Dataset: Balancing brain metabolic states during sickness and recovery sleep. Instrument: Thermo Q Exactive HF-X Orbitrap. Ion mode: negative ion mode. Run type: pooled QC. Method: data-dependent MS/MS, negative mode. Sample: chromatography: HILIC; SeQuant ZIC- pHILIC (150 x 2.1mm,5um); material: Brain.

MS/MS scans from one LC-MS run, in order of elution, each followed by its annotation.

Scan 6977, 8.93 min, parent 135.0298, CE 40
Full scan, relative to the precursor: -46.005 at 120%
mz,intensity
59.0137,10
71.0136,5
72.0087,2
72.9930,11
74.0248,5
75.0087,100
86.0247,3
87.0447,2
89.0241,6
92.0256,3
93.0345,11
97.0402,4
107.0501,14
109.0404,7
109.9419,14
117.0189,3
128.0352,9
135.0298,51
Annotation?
Ion formula C4H7O5-; adduct and structure open. (p = 1.00).
Peaks:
135.0298: C4H7O5- (precursor)
89.0241: C3H5O3- loss of CH2O2
75.0087: C2H3O3- loss of C2H4O2
72.9930: C2HO3- loss of C2H6O2
71.0136: C3H3O2- loss of CH2O2 + H2O
59.0137: C2H3O2- loss of C2H4O3

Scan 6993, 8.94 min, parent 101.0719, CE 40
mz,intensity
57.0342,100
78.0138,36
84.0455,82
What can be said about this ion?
Likely formula C4H10N2O ([M-H]-, ion C4H9N2O-). (p = 0.91).
Peaks:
84.0455: C4H6NO- loss of NH3
57.0342: C3H5O- loss of CH4N2

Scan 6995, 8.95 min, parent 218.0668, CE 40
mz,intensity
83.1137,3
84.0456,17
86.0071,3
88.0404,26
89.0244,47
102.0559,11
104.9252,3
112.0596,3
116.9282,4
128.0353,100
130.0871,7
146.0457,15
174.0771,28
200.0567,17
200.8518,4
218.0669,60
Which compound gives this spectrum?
Ion formula C8H12NO6-; adduct and structure open. Class: Carboxylic acids and derivatives. (p = 0.98).
Peaks:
218.0669: C8H12NO6- (precursor)
200.0567: C8H10NO5- loss of H2O
174.0771: C7H12NO4- loss of CO2
146.0457: C5H8NO4- loss of C3H4O2
130.0871: C6H12NO2- loss of C2O4
128.0353: C5H6NO3- loss of C3H6O3
102.0559: C4H8NO2- loss of C4H4O4
89.0244: C3H5O3- loss of C5H7NO3
88.0404: C3H6NO2- loss of C5H6O4
84.0456: C4H6NO- loss of C4H6O5

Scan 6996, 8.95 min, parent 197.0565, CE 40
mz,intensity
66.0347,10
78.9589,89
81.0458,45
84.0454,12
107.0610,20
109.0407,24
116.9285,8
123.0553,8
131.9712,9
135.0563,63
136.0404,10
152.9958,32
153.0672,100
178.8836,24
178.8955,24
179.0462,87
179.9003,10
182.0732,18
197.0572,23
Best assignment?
Ion formula C8H9N2O4-; adduct and structure open. (p = 0.99).
Peaks:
197.0572: C8H9N2O4- (precursor)
179.0462: C8H7N2O3- loss of H2O
153.0672: C7H9N2O2- loss of CO2
136.0404: C7H6NO2- loss of CH3NO2
135.0563: C7H7N2O- loss of CH2O3
123.0553: C6H7N2O- loss of C2H2O3
109.0407: C5H5N2O- loss of C3H4O3
107.0610: C6H7N2- loss of C2H2O4
84.0454: C4H6NO- loss of C4H3NO3
81.0458: C4H5N2- loss of C4H4O4
66.0347: C4H4N- loss of C4H5NO4

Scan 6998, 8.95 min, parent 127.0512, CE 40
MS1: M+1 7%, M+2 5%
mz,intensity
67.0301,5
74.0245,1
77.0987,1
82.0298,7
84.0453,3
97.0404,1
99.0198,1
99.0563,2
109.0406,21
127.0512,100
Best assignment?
Ion formula C5H7N2O2-; adduct and structure open. (p = 1.00).
Peaks:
127.0512: C5H7N2O2- (precursor)
109.0406: C5H5N2O- loss of H2O
99.0563: C4H7N2O- loss of CO
99.0198: C3H3N2O2- loss of C2H4
97.0404: C4H5N2O- loss of CH2O
84.0453: C4H6NO- loss of HNCO
82.0298: C4H4NO- loss of CH3NO
74.0245: C2H4NO2- loss of C3H3N
67.0301: C3H3N2- loss of C2H4O2
